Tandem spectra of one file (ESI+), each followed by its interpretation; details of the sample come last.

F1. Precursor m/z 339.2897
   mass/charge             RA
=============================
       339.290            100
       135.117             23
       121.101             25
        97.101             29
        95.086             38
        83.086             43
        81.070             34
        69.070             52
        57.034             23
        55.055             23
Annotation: Composition C21H39O3+; not identified further. Estimated probability 1.00. RT 373 s.
Peak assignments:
339.290 = precursor
135.117 = C10H15+
121.101 = C9H13+
97.101 = C7H13+
95.086 = C7H11+
83.086 = C6H11+
81.070 = C6H9+
69.070 = C5H9+
57.034 = C3H5O+
55.055 = C4H7+

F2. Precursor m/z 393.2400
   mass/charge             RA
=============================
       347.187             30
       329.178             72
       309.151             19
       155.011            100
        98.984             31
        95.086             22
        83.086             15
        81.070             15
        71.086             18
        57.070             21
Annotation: Composition C19H38O6P+; not identified further. Estimated probability 0.93. RT 371 s.
Peak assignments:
155.011 = C3H8O5P+
98.984 = H4O4P+
95.086 = C7H11+
83.086 = C6H11+
81.070 = C6H9+
71.086 = C5H11+
57.070 = C4H9+

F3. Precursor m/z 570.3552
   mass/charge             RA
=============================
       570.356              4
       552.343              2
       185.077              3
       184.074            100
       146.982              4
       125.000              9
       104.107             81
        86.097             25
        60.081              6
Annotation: Likely formula C30H52NO7P ([M+H]+, ion C30H53NO7P+). Estimated probability 0.99. RT 369 s.
Peak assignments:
570.356 = precursor
184.074 = C5H15NO4P+
125.000 = C2H6O4P+
104.107 = C5H14NO+
86.097 = C5H12N+
60.081 = C3H10N+

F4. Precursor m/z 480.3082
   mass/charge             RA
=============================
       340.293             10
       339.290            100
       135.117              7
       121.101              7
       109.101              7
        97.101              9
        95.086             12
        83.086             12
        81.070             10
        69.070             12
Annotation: Fragments are those of a lysophosphatidylethanolamine. Mass fits LPE 18:1, C23H46NO7P, as [M+H]+. RT 374 s.
Peak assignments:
339.290 = C21H39O3+
135.117 = C10H15+
121.101 = C9H13+
109.101 = C8H13+
97.101 = C7H13+
95.086 = C7H11+
83.086 = C6H11+
81.070 = C6H9+
69.070 = C5H9+

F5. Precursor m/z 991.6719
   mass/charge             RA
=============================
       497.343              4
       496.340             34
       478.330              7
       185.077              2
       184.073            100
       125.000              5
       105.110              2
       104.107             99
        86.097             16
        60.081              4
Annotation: Composition C48H101N2O14P2+; not identified further. Estimated probability 0.98. RT 372 s.
Peak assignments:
496.340 = C24H51NO7P+
478.330 = C24H49NO6P+
184.073 = C5H15NO4P+
125.000 = C2H6O4P+
104.107 = C5H14NO+
86.097 = C5H12N+
60.081 = C3H10N+

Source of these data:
Organism: Mus musculus
MS platform: Q Exactive
Preparation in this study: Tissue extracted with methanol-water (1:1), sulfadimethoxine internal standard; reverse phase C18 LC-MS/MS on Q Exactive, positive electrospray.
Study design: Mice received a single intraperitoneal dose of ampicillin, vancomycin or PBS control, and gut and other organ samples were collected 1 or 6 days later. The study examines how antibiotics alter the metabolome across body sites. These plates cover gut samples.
Extract: methanol-water (1:1)
Material: colon
Method: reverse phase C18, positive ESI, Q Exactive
Data set: ABX 3D Mouse Plates 1-16
Tags: 3DMouse
